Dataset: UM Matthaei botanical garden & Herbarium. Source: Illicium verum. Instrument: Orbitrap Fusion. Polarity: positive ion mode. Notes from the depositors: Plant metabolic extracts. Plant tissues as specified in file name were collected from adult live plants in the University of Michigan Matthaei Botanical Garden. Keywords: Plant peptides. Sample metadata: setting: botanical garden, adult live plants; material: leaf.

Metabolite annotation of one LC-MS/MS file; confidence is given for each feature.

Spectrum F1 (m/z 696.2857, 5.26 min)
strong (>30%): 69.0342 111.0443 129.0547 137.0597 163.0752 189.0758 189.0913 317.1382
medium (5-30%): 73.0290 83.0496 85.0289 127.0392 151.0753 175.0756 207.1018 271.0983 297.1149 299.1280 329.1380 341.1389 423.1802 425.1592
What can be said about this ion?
Ion C33H46NO15+, likely [M+NH4]+ of C33H42O15; structure open.
Annotated peaks: m/z 69.0342 C4H5O+; m/z 73.0290 C3H5O2+; m/z 83.0496 C5H7O+; m/z 85.0289 C4H5O2+; m/z 111.0443 C6H7O2+; m/z 127.0392 C6H7O3+; m/z 129.0547 C6H9O3+; m/z 151.0753 C9H11O2+; m/z 163.0752 C10H11O2+; m/z 175.0756 C11H11O2+; m/z 189.0758 C8H13O5+; m/z 189.0913 C12H13O2+; m/z 207.1018 C12H15O3+; m/z 271.0983 C16H15O4+; m/z 299.1280 C18H19O4+; m/z 317.1382 C18H21O5+; m/z 329.1380 C19H21O5+; m/z 341.1389 C20H21O5+; m/z 423.1802 C25H27O6+; m/z 425.1592 C24H25O7+

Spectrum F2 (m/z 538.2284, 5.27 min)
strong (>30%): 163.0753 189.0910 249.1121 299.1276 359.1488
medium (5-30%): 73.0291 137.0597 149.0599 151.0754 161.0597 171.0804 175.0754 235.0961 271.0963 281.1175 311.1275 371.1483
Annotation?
Ion C26H36NO11+, likely [M+NH4]+ of C26H32O11; structure open.
Annotated peaks: m/z 73.0291 C3H5O2+; m/z 149.0599 C9H9O2+; m/z 151.0754 C9H11O2+; m/z 161.0597 C10H9O2+; m/z 163.0753 C10H11O2+; m/z 171.0804 C12H11O+; m/z 175.0754 C11H11O2+; m/z 189.0910 C12H13O2+; m/z 235.0961 C13H15O4+; m/z 249.1121 C14H17O4+; m/z 271.0963 C16H15O4+; m/z 281.1175 C18H17O3+; m/z 299.1276 C18H19O4+; m/z 311.1275 C19H19O4+; m/z 359.1488 C20H23O6+ (loss of C6H13NO5); m/z 371.1483 C21H23O6+ (loss of C5H13NO5)

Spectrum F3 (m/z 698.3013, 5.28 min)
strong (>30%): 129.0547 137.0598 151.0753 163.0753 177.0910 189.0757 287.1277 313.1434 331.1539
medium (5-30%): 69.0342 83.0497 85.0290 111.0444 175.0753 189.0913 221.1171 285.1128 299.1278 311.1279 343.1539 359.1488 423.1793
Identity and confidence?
Ion C33H48NO15+, likely [M+NH4]+ of C33H44O15; structure open.
Annotated peaks: m/z 69.0342 C4H5O+; m/z 83.0497 C5H7O+; m/z 85.0290 C4H5O2+; m/z 111.0444 C6H7O2+; m/z 129.0547 C6H9O3+; m/z 151.0753 C9H11O2+; m/z 163.0753 C10H11O2+; m/z 175.0753 C11H11O2+; m/z 177.0910 C11H13O2+; m/z 189.0757 C8H13O5+; m/z 189.0913 C12H13O2+; m/z 221.1171 C13H17O3+; m/z 285.1128 C17H17O4+; m/z 287.1277 C17H19O4+; m/z 299.1278 C18H19O4+; m/z 311.1279 C19H19O4+; m/z 313.1434 C19H21O4+; m/z 331.1539 C19H23O5+; m/z 343.1539 C20H23O5+; m/z 359.1488 C20H23O6+

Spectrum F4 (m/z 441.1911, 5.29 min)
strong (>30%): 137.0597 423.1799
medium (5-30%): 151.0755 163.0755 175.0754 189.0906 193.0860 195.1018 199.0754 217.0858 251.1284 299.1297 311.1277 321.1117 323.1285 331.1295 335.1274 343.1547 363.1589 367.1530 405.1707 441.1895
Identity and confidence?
Ion formula C25H29O7+; adduct and structure open.
Annotated peaks: m/z 151.0755 C9H11O2+; m/z 163.0755 C10H11O2+; m/z 175.0754 C11H11O2+; m/z 189.0906 C12H13O2+; m/z 193.0860 C11H13O3+; m/z 195.1018 C11H15O3+; m/z 199.0754 C13H11O2+; m/z 217.0858 C13H13O3+; m/z 251.1284 C14H19O4+ (loss of C11H10O3); m/z 299.1297 C18H19O4+ (loss of C7H10O3); m/z 311.1277 C19H19O4+ (loss of C6H10O3); m/z 321.1117 C20H17O4+ (loss of C5H12O3); m/z 323.1285 C20H19O4+ (loss of C5H10O3); m/z 335.1274 C21H19O4+ (loss of C4H10O3); m/z 343.1547 C20H23O5+ (loss of C5H6O2); m/z 363.1589 C23H23O4+ (loss of C2H6O3); m/z 367.1530 C22H23O5+ (loss of C3H6O2); m/z 405.1707 C25H25O5+ (loss of 2 H2O); m/z 423.1799 C25H27O6+ (loss of H2O); m/z 441.1895 C25H29O7+ precursor

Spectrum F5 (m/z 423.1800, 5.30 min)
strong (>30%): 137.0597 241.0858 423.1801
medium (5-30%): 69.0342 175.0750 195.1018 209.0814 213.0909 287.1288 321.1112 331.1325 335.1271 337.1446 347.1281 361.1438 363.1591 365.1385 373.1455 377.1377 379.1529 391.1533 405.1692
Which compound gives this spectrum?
Ion formula C25H27O6+; adduct and structure open.
Annotated peaks: m/z 69.0342 C4H5O+; m/z 175.0750 C11H11O2+; m/z 195.1018 C11H15O3+; m/z 209.0814 C11H13O4+; m/z 213.0909 C14H13O2+; m/z 241.0858 C15H13O3+ (loss of C10H14O3); m/z 287.1288 C17H19O4+ (loss of C8H8O2); m/z 321.1112 C20H17O4+ (loss of C5H10O2); m/z 331.1325 C22H19O3+ (loss of C3H8O3); m/z 335.1271 C21H19O4+ (loss of C4H8O2); m/z 337.1446 C21H21O4+ (loss of C4H6O2); m/z 347.1281 C22H19O4+ (loss of C3H8O2); m/z 361.1438 C23H21O4+ (loss of C2H6O2); m/z 363.1591 C23H23O4+ (loss of C2H4O2); m/z 365.1385 C22H21O5+ (loss of C3H6O); m/z 373.1455 C24H21O4+ (loss of CH6O2); m/z 377.1377 C23H21O5+ (loss of C2H6O); m/z 379.1529 C23H23O5+ (loss of C2H4O); m/z 391.1533 C24H23O5+ (loss of CH4O); m/z 405.1692 C25H25O5+ (loss of H2O); m/z 423.1801 C25H27O6+ precursor

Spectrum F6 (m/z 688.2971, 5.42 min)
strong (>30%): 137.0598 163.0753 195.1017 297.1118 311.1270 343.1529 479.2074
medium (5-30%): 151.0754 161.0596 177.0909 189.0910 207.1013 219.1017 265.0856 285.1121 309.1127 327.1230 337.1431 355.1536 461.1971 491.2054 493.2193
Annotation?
Ion C35H46NO13+, likely [M+NH4]+ of C35H42O13; structure open.
Annotated peaks: m/z 151.0754 C9H11O2+; m/z 161.0596 C10H9O2+; m/z 163.0753 C10H11O2+; m/z 177.0909 C11H13O2+; m/z 189.0910 C12H13O2+; m/z 195.1017 C11H15O3+; m/z 207.1013 C12H15O3+; m/z 219.1017 C13H15O3+; m/z 265.0856 C17H13O3+; m/z 285.1121 C17H17O4+; m/z 297.1118 C18H17O4+; m/z 309.1127 C19H17O4+; m/z 311.1270 C19H19O4+; m/z 327.1230 C19H19O5+; m/z 337.1431 C21H21O4+; m/z 343.1529 C20H23O5+; m/z 355.1536 C21H23O5+; m/z 461.1971 C28H29O6+; m/z 479.2074 C28H31O7+; m/z 491.2054 C29H31O7+ (loss of C6H15NO6)

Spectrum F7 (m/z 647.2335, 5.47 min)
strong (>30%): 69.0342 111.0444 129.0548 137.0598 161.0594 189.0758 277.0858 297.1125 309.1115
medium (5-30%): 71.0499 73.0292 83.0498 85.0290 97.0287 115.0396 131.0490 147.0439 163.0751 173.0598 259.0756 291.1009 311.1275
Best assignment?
Ion formula C32H39O14+; adduct and structure open.
Annotated peaks: m/z 69.0342 C4H5O+; m/z 71.0499 C4H7O+; m/z 73.0292 C3H5O2+; m/z 83.0498 C5H7O+; m/z 85.0290 C4H5O2+; m/z 97.0287 C5H5O2+; m/z 111.0444 C6H7O2+; m/z 115.0396 C5H7O3+; m/z 129.0548 C6H9O3+; m/z 131.0490 C9H7O+; m/z 147.0439 C9H7O2+; m/z 161.0594 C10H9O2+; m/z 163.0751 C10H11O2+; m/z 173.0598 C11H9O2+; m/z 189.0758 C8H13O5+; m/z 259.0756 C18H11O2+; m/z 277.0858 C18H13O3+; m/z 291.1009 C19H15O3+; m/z 297.1125 C18H17O4+; m/z 309.1115 C19H17O4+; m/z 311.1275 C19H19O4+

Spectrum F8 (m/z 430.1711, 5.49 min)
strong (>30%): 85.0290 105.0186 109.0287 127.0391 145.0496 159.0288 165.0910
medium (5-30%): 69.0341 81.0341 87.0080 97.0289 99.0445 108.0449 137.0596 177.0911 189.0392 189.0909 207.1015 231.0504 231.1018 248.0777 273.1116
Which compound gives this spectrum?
Ion C19H28NO10+, likely [M+NH4]+ of C19H24O10; structure open.
Annotated peaks: m/z 69.0341 C4H5O+; m/z 81.0341 C5H5O+; m/z 85.0290 C4H5O2+; m/z 87.0080 C3H3O3+; m/z 97.0289 C5H5O2+; m/z 99.0445 C5H7O2+; m/z 105.0186 C3H5O4+; m/z 109.0287 C6H5O2+; m/z 127.0391 C6H7O3+; m/z 145.0496 C6H9O4+; m/z 159.0288 C6H7O5+; m/z 165.0910 C10H13O2+; m/z 177.0911 C11H13O2+; m/z 189.0392 C7H9O6+; m/z 189.0909 C12H13O2+; m/z 207.1015 C12H15O3+; m/z 231.0504 C9H11O7+ (loss of C10H17NO3); m/z 231.1018 C14H15O3+ (loss of C5H13NO7); m/z 248.0777 C9H14NO7+ (loss of C10H14O3); m/z 273.1116 C16H17O4+ (loss of C3H11NO6)
Ranked candidates for C19H24O10 [M+NH4]+: C=CCc1ccc(OC2OC(COC(=O)CC(=O)O)C(O)C(O)C2O)c(OC)c1 26%; something else 74%

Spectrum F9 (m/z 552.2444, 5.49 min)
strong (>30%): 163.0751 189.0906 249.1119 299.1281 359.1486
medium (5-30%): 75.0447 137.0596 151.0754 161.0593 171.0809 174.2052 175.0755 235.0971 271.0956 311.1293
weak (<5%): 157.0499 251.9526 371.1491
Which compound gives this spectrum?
Ion formula C27H38NO11+; adduct and structure open.
Annotated peaks: m/z 75.0447 C3H7O2+; m/z 151.0754 C9H11O2+; m/z 157.0499 C7H9O4+; m/z 161.0593 C10H9O2+; m/z 163.0751 C10H11O2+; m/z 171.0809 C12H11O+; m/z 175.0755 C11H11O2+; m/z 189.0906 C12H13O2+; m/z 235.0971 C13H15O4+; m/z 249.1119 C14H17O4+; m/z 271.0956 C16H15O4+; m/z 299.1281 C18H19O4+; m/z 311.1293 C19H19O4+; m/z 359.1486 C20H23O6+ (loss of C7H15NO5); m/z 371.1491 C21H23O6+ (loss of C6H15NO5)

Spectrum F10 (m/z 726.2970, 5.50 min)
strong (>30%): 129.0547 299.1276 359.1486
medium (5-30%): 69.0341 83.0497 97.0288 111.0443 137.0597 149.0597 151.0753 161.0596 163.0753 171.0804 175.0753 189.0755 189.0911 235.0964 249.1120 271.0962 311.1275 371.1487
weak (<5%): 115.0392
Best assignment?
Ion C34H48NO16+, likely [M+NH4]+ of C34H44O16; structure open.
Annotated peaks: m/z 69.0341 C4H5O+; m/z 83.0497 C5H7O+; m/z 97.0288 C5H5O2+; m/z 111.0443 C6H7O2+; m/z 115.0392 C5H7O3+; m/z 129.0547 C6H9O3+; m/z 149.0597 C9H9O2+; m/z 151.0753 C9H11O2+; m/z 161.0596 C10H9O2+; m/z 163.0753 C10H11O2+; m/z 171.0804 C12H11O+; m/z 175.0753 C11H11O2+; m/z 189.0755 C8H13O5+; m/z 189.0911 C12H13O2+; m/z 235.0964 C13H15O4+; m/z 249.1120 C14H17O4+; m/z 271.0962 C16H15O4+; m/z 299.1276 C18H19O4+; m/z 311.1275 C19H19O4+; m/z 359.1486 C20H23O6+; m/z 371.1487 C21H23O6+

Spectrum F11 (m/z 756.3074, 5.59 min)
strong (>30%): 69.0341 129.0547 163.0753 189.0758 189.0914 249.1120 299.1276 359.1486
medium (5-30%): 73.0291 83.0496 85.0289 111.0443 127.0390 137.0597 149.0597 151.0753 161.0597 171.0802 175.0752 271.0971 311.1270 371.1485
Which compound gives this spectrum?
Ion C35H50NO17+, likely [M+NH4]+ of C35H46O17; structure open.
Annotated peaks: m/z 69.0341 C4H5O+; m/z 73.0291 C3H5O2+; m/z 83.0496 C5H7O+; m/z 85.0289 C4H5O2+; m/z 111.0443 C6H7O2+; m/z 127.0390 C6H7O3+; m/z 129.0547 C6H9O3+; m/z 149.0597 C9H9O2+; m/z 151.0753 C9H11O2+; m/z 161.0597 C10H9O2+; m/z 163.0753 C10H11O2+; m/z 171.0802 C12H11O+; m/z 175.0752 C11H11O2+; m/z 189.0758 C8H13O5+; m/z 189.0914 C12H13O2+; m/z 249.1120 C14H17O4+; m/z 271.0971 C16H15O4+; m/z 299.1276 C18H19O4+; m/z 311.1270 C19H19O4+; m/z 359.1486 C20H23O6+; m/z 371.1485 C21H23O6+

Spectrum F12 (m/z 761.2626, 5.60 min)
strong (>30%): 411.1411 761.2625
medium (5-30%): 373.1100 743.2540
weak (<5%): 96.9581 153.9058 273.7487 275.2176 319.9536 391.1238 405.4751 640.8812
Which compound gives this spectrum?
Ion formula C35H46NaO17+; adduct and structure open.
Annotated peaks: m/z 373.1100 C14H22NaO10+; m/z 411.1411 C21H24NaO7+; m/z 743.2540 C35H44NaO16+ (loss of H2O); m/z 761.2625 C35H46NaO17+ precursor

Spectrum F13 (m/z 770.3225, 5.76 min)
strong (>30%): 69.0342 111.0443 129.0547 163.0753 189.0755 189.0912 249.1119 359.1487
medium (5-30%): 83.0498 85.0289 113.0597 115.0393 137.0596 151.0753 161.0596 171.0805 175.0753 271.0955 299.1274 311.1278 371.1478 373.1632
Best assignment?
Ion C36H52NO17+, likely [M+NH4]+ of C36H48O17; structure open.
Annotated peaks: m/z 69.0342 C4H5O+; m/z 83.0498 C5H7O+; m/z 85.0289 C4H5O2+; m/z 111.0443 C6H7O2+; m/z 113.0597 C6H9O2+; m/z 115.0393 C5H7O3+; m/z 129.0547 C6H9O3+; m/z 151.0753 C9H11O2+; m/z 161.0596 C10H9O2+; m/z 163.0753 C10H11O2+; m/z 171.0805 C12H11O+; m/z 175.0753 C11H11O2+; m/z 189.0755 C8H13O5+; m/z 189.0912 C12H13O2+; m/z 249.1119 C14H17O4+; m/z 271.0955 C16H15O4+; m/z 299.1274 C18H19O4+; m/z 311.1278 C19H19O4+; m/z 359.1487 C20H23O6+; m/z 371.1478 C21H23O6+; m/z 373.1632 C21H25O6+

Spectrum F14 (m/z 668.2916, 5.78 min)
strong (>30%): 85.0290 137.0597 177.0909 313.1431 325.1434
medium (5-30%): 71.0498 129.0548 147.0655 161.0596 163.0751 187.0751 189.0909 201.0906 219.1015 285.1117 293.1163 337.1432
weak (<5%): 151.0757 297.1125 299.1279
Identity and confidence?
Ion C32H46NO14+, likely [M+NH4]+ of C32H42O14; structure open.
Annotated peaks: m/z 71.0498 C4H7O+; m/z 85.0290 C4H5O2+; m/z 129.0548 C6H9O3+; m/z 147.0655 C6H11O4+; m/z 151.0757 C9H11O2+; m/z 161.0596 C10H9O2+; m/z 163.0751 C10H11O2+; m/z 177.0909 C11H13O2+; m/z 187.0751 C12H11O2+; m/z 189.0909 C12H13O2+; m/z 201.0906 C13H13O2+; m/z 219.1015 C13H15O3+; m/z 285.1117 C17H17O4+; m/z 293.1163 C19H17O3+; m/z 297.1125 C18H17O4+; m/z 299.1279 C18H19O4+; m/z 313.1431 C19H21O4+; m/z 325.1434 C20H21O4+; m/z 337.1432 C21H21O4+

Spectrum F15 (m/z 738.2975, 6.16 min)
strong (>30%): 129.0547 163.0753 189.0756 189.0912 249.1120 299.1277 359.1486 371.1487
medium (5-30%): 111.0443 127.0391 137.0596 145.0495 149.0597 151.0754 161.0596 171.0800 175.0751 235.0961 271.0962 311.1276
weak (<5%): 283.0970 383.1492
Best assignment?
Ion C35H48NO16+, likely [M+NH4]+ of C35H44O16; structure open.
Annotated peaks: m/z 111.0443 C6H7O2+; m/z 127.0391 C6H7O3+; m/z 129.0547 C6H9O3+; m/z 145.0495 C6H9O4+; m/z 149.0597 C9H9O2+; m/z 151.0754 C9H11O2+; m/z 161.0596 C10H9O2+; m/z 163.0753 C10H11O2+; m/z 171.0800 C12H11O+; m/z 175.0751 C11H11O2+; m/z 189.0756 C8H13O5+; m/z 189.0912 C12H13O2+; m/z 235.0961 C13H15O4+; m/z 249.1120 C14H17O4+; m/z 271.0962 C16H15O4+; m/z 283.0970 C17H15O4+; m/z 299.1277 C18H19O4+; m/z 311.1276 C19H19O4+; m/z 359.1486 C20H23O6+; m/z 371.1487 C21H23O6+; m/z 383.1492 C22H23O6+

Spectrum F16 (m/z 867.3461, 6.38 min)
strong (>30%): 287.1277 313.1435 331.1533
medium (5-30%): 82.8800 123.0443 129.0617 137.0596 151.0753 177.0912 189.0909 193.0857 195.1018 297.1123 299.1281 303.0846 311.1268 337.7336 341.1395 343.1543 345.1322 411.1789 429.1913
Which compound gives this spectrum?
No confident match or formula.

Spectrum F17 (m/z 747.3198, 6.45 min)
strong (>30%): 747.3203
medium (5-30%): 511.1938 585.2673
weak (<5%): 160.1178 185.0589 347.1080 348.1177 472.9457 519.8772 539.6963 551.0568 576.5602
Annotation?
Ion formula C36H52NaO15+; adduct and structure open.
Annotated peaks: m/z 185.0589 C12H9O2+; m/z 347.1080 C25H15O2+; m/z 348.1177 C16H21NaO7+•; m/z 511.1938 C26H32NaO9+; m/z 585.2673 C30H42NaO10+ (loss of C6H10O5); m/z 747.3203 C36H52NaO15+ precursor

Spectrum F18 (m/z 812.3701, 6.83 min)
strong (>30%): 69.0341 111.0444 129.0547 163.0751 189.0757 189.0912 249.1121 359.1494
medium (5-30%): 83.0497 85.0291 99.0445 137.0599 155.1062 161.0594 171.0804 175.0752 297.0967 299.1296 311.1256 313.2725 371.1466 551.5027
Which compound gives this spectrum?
Ion C39H58NO17+, likely [M+NH4]+ of C39H54O17; structure open.
Annotated peaks: m/z 69.0341 C4H5O+; m/z 83.0497 C5H7O+; m/z 85.0291 C4H5O2+; m/z 99.0445 C5H7O2+; m/z 111.0444 C6H7O2+; m/z 129.0547 C6H9O3+; m/z 155.1062 C9H15O2+; m/z 161.0594 C10H9O2+; m/z 163.0751 C10H11O2+; m/z 171.0804 C12H11O+; m/z 175.0752 C11H11O2+; m/z 189.0757 C8H13O5+; m/z 189.0912 C12H13O2+; m/z 249.1121 C14H17O4+; m/z 297.0967 C14H17O7+; m/z 299.1296 C18H19O4+; m/z 313.2725 C19H37O3+; m/z 359.1494 C20H23O6+

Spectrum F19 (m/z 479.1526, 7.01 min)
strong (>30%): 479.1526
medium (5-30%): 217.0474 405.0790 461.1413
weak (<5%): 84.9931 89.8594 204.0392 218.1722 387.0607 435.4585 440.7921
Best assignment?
Ion formula C21H28NaO11+; adduct and structure open.
Annotated peaks: m/z 84.9931 C3HO3+; m/z 204.0392 C9H9NaO4+•; m/z 217.0474 C10H10NaO4+; m/z 405.0790 C17H18NaO10+ (loss of C4H10O); m/z 461.1413 C21H26NaO10+ (loss of H2O); m/z 479.1526 C21H28NaO11+ precursor

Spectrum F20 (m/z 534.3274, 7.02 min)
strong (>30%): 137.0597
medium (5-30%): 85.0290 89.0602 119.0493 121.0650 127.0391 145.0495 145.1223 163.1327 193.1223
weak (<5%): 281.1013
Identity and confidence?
Ion C26H48NO10+, likely [M+NH4]+ of C26H44O10; structure open.
Annotated peaks: m/z 85.0290 C4H5O2+; m/z 89.0602 C4H9O2+; m/z 119.0493 C8H7O+; m/z 121.0650 C8H9O+; m/z 127.0391 C6H7O3+; m/z 145.0495 C6H9O4+; m/z 145.1223 C8H17O2+; m/z 163.1327 C8H19O3+; m/z 193.1223 C12H17O2+; m/z 281.1013 C14H17O6+

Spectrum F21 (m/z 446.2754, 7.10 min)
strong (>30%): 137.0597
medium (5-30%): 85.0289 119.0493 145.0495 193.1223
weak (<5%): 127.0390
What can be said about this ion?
Ion C22H40NO8+, likely [M+NH4]+ of C22H36O8; structure open.
Annotated peaks: m/z 85.0289 C4H5O2+; m/z 119.0493 C8H7O+; m/z 127.0390 C6H7O3+; m/z 145.0495 C6H9O4+; m/z 193.1223 C12H17O2+

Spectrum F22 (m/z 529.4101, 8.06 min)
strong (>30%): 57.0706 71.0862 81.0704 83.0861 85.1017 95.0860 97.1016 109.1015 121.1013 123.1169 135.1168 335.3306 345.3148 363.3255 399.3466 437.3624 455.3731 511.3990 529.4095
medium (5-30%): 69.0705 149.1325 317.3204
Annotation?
Best ion formula, uncertain: C30H57O7+.
Annotated peaks: m/z 57.0706 C4H9+; m/z 69.0705 C5H9+; m/z 71.0862 C5H11+; m/z 81.0704 C6H9+; m/z 83.0861 C6H11+; m/z 85.1017 C6H13+; m/z 95.0860 C7H11+; m/z 97.1016 C7H13+; m/z 109.1015 C8H13+; m/z 121.1013 C9H13+; m/z 123.1169 C9H15+; m/z 135.1168 C10H15+; m/z 149.1325 C11H17+; m/z 317.3204 C23H41+; m/z 335.3306 C23H43O+ (loss of C7H14O6); m/z 363.3255 C24H43O2+ (loss of C6H14O5); m/z 399.3466 C24H47O4+ (loss of C6H10O3); m/z 437.3624 C27H49O4+ (loss of C3H8O3); m/z 455.3731 C27H51O5+ (loss of C3H6O2); m/z 511.3990 C30H55O6+ (loss of H2O); m/z 529.4095 C30H57O7+ precursor

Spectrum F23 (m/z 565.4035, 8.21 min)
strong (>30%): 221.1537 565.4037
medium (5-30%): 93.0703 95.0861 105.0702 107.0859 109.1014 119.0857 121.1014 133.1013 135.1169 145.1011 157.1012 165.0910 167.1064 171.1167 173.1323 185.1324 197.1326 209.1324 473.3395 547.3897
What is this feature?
Ion formula C40H53O2+; adduct and structure open.
Annotated peaks: m/z 93.0703 C7H9+; m/z 95.0861 C7H11+; m/z 105.0702 C8H9+; m/z 107.0859 C8H11+; m/z 109.1014 C8H13+; m/z 119.0857 C9H11+; m/z 121.1014 C9H13+; m/z 133.1013 C10H13+; m/z 135.1169 C10H15+; m/z 145.1011 C11H13+; m/z 157.1012 C12H13+; m/z 165.0910 C10H13O2+; m/z 167.1064 C10H15O2+; m/z 171.1167 C13H15+; m/z 173.1323 C13H17+; m/z 185.1324 C14H17+; m/z 197.1326 C15H17+; m/z 209.1324 C16H17+; m/z 221.1537 C14H21O2+; m/z 473.3395 C33H45O2+ (loss of C7H8); m/z 565.4037 C40H53O2+ precursor
